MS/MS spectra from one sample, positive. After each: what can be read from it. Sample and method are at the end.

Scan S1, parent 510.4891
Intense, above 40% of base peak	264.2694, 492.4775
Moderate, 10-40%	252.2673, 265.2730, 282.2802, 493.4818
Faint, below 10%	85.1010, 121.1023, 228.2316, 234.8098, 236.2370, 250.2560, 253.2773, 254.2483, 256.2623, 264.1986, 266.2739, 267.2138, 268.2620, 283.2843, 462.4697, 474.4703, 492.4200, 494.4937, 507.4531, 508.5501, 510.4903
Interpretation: ceramide; Cer 18:1;O2/14:0; C32H63NO3; [M+H]+. Retention 9.4 min.
Peak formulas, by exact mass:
85.1010 C6H13+
121.1023 C9H13+
254.2483 C16H32NO+
264.2694 C18H34N+
282.2802 C18H36NO+
474.4703 C32H60NO+ (2 H2O lost)
492.4775 C32H62NO2+ (H2O lost)
510.4903 C32H64NO3+ precursor

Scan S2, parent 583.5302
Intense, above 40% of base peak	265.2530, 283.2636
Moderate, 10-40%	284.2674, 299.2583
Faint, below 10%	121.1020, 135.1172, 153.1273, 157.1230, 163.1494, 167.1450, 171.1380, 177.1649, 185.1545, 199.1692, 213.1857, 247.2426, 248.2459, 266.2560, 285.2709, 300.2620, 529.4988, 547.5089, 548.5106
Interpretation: Ion formula C36H71O5+; adduct and structure open. Likely class: Fatty Acyls. Retention 9.6 min.
Peak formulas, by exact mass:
247.2426 C18H31+
265.2530 C18H33O+
283.2636 C18H35O2+
299.2583 C18H35O3+
529.4988 C36H65O2+ (3 H2O lost)
547.5089 C36H67O3+ (2 H2O lost)

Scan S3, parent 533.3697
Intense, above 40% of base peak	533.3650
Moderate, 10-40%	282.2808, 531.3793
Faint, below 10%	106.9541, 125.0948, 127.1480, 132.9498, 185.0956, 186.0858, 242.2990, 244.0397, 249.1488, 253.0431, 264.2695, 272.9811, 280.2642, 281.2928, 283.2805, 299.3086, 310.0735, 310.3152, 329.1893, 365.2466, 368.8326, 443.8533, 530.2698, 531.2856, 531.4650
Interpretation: Unassigned. Retention 10.0 min.

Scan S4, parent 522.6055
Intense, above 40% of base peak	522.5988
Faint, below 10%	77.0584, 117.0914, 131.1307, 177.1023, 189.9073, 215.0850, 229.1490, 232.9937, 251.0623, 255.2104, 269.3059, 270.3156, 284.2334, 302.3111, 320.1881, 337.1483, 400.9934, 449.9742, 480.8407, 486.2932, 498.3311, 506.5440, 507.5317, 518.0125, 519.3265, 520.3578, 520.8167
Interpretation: No confident match or formula. Retention 9.9 min.

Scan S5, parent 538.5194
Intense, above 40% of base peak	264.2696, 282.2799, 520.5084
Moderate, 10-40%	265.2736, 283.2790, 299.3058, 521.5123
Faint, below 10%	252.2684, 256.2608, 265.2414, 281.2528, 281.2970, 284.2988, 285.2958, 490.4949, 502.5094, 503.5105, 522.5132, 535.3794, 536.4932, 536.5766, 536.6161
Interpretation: Cer 18:1;O2/16:0, C34H67NO3, [M+H]+; ceramide by its class-specific fragments. Retention 9.9 min.
Peak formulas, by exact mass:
252.2684 C17H34N+
264.2696 C18H34N+
282.2799 C18H36NO+
520.5084 C34H66NO2+ (H2O lost)

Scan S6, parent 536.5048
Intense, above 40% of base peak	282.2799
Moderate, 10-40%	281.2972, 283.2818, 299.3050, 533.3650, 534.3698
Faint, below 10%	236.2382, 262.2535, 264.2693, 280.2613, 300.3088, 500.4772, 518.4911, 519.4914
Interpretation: Likely formula C34H65NO3 ([M+H]+, ion C34H66NO3+). Retention 9.4 min.
Peak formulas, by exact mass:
262.2535 C18H32N+
264.2693 C18H34N+
282.2799 C18H36NO+

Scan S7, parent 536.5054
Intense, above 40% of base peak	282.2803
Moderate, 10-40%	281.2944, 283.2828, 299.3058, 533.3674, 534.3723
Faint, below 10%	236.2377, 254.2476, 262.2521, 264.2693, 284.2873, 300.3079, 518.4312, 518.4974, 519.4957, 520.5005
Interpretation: Likely formula C34H65NO3 ([M+H]+, ion C34H66NO3+). Retention 9.4 min.
Peak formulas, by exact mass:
264.2693 C18H34N+
282.2803 C18H36NO+
518.4974 C34H64NO2+ (H2O lost)

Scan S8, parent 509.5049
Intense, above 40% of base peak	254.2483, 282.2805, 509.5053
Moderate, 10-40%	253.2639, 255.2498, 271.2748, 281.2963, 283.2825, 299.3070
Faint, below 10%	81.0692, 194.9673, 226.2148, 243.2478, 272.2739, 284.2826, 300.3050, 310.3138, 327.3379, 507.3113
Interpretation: Likely formula C32H64N2O2 ([M+H]+, ion C32H65N2O2+). Likely class: Fatty Acyls. Retention 9.7 min.
Peak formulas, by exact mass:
253.2639 C16H33N2+
254.2483 C16H32NO+
271.2748 C16H35N2O+
281.2963 C18H37N2+
282.2805 C18H36NO+
299.3070 C18H39N2O+
509.5053 C32H65N2O2+ precursor
Candidates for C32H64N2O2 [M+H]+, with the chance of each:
N-[2-(tetradecanoylamino)ethyl]hexadecanamide, CCCCCCCCCCCCCCCC(=O)NCCNC(=O)CCCCCCCCCCCCC (0.50)
other (0.50)

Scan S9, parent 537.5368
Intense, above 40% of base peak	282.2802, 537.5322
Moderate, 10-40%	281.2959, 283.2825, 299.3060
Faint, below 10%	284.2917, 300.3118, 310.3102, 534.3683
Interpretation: Likely formula C34H68N2O2 ([M+H]+, ion C34H69N2O2+). Likely class: Fatty Acyls. Retention 9.3 min.
Peak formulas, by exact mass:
281.2959 C18H37N2+
282.2802 C18H36NO+
299.3060 C18H39N2O+
537.5322 C34H69N2O2+ precursor
Candidates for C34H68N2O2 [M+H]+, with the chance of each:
N-[2-(hexadecanoylamino)ethyl]hexadecanamide, CCCCCCCCCCCCCCCC(=O)NCCNC(=O)CCCCCCCCCCCCCCC (0.53)
other (0.47)

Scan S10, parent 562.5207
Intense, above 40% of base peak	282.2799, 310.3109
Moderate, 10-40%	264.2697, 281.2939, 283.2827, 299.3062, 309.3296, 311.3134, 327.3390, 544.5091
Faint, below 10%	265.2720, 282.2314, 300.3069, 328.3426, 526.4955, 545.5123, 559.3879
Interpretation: Lipid: Cer 18:1;O2/18:2 (C36H67NO3, [M+H]+). Retention 9.5 min.
Peak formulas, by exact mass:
264.2697 C18H34N+
282.2799 C18H36NO+
310.3109 C20H40NO+
544.5091 C36H66NO2+ (H2O lost)

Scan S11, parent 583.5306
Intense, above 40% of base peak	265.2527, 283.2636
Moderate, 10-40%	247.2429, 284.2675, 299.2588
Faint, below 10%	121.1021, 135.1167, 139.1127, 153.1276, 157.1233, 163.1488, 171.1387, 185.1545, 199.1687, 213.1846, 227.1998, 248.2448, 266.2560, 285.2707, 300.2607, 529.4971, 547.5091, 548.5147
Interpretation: Ion formula C36H71O5+; adduct and structure open. Likely class: Fatty Acyls. Retention 9.6 min.
Peak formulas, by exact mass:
247.2429 C18H31+
265.2527 C18H33O+
283.2636 C18H35O2+
299.2588 C18H35O3+
547.5091 C36H67O3+ (2 H2O lost)

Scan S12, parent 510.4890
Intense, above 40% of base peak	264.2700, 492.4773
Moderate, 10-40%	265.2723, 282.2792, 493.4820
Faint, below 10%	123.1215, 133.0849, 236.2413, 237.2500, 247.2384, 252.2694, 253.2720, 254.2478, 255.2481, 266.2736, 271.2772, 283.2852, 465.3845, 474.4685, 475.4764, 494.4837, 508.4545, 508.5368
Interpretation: Level 3: Cer 18:1;O2/14:0 | C32H63NO3 | [M+H]+. Retention 9.4 min.
Peak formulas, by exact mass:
252.2694 C17H34N+
254.2478 C16H32NO+
264.2700 C18H34N+
282.2792 C18H36NO+
474.4685 C32H60NO+ (2 H2O lost)
492.4773 C32H62NO2+ (H2O lost)

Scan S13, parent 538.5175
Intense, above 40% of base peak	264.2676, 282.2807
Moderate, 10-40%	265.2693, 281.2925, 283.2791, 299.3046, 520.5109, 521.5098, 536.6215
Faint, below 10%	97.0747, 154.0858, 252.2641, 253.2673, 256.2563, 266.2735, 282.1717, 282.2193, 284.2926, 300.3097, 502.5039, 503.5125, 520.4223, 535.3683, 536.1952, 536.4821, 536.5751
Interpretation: Level 3: Cer 18:1;O2/16:0 | C34H67NO3 | [M+H]+. Retention 10.0 min.
Peak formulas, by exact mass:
282.2807 C18H36NO+
520.5109 C34H66NO2+ (H2O lost)

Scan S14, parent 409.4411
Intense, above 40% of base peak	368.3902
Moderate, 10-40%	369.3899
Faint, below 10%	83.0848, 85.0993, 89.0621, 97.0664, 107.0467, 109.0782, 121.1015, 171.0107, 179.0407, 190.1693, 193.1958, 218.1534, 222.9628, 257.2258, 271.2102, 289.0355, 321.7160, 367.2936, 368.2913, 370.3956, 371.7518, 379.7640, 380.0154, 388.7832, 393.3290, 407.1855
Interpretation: No annotation. Retention 9.5 min.

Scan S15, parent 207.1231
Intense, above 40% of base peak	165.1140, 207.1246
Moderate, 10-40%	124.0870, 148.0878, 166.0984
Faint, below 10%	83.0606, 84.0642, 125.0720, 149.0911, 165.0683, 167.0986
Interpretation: Ion formula C10H15N4O+; adduct and structure open. Retention 9.3 min.
Peak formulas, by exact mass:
83.0606 C4H7N2+ (C6H8N2O lost)
124.0870 C6H10N3+ (C4H5NO lost)
125.0720 C6H9N2O+ (C4H6N2 lost)
148.0878 C8H10N3+ (C2H5NO lost)
165.1140 C8H13N4+ (C2H2O lost)
166.0984 C8H12N3O+ (C2H3N lost)
207.1246 C10H15N4O+ precursor

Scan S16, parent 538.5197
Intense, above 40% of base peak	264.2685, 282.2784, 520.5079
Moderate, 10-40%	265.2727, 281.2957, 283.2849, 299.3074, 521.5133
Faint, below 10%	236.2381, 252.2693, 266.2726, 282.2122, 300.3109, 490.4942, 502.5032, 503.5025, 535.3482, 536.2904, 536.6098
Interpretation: Fragments are those of a ceramide. Mass fits Cer 18:1;O2/16:0, C34H67NO3, as [M+H]+. Retention 10.0 min.
Peak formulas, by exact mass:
252.2693 C17H34N+
264.2685 C18H34N+
502.5032 C34H64NO+ (2 H2O lost)

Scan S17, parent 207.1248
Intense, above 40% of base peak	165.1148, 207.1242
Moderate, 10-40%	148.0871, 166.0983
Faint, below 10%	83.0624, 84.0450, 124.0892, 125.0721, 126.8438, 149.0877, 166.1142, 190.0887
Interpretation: Likely formula C10H14N4O ([M+H]+, ion C10H15N4O+). Retention 9.3 min.
Peak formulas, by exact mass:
148.0871 C8H10N3+ (C2H5NO lost)
165.1148 C8H13N4+ (C2H2O lost)
166.0983 C8H12N3O+ (C2H3N lost)
207.1242 C10H15N4O+ precursor

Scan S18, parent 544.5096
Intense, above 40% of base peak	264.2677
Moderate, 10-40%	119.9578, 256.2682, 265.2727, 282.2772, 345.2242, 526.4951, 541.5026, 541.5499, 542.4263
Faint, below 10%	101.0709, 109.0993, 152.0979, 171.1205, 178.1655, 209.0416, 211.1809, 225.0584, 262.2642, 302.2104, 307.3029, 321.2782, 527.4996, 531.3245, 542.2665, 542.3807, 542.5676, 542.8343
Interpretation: Not annotated. Retention 9.5 min.

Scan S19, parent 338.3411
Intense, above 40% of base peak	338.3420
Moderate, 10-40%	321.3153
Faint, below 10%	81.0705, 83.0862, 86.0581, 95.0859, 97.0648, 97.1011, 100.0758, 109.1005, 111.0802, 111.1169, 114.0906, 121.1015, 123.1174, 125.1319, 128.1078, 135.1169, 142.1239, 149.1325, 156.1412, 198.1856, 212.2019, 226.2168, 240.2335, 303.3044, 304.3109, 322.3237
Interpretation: Ion formula C22H44NO+; adduct and structure open. Likely class: Fatty Acyls. Retention 9.3 min.
Peak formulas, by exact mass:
81.0705 C6H9+
83.0862 C6H11+
95.0859 C7H11+
97.0648 C6H9O+
97.1011 C7H13+
100.0758 C5H10NO+
111.0802 C7H11O+
111.1169 C8H15+
121.1015 C9H13+
123.1174 C9H15+
128.1078 C7H14NO+
135.1169 C10H15+
142.1239 C8H16NO+ (C14H28 lost)
149.1325 C11H17+ (C11H27NO lost)
198.1856 C12H24NO+ (C10H20 lost)
212.2019 C13H26NO+ (C9H18 lost)
226.2168 C14H28NO+ (C8H16 lost)
240.2335 C15H30NO+ (C7H14 lost)
303.3044 C22H39+ (H2O + NH3 lost)
321.3153 C22H41O+ (NH3 lost)
338.3420 C22H44NO+ precursor

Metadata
Instrument: maXis
Run details: run type: blank
Title: Danone fermentation study
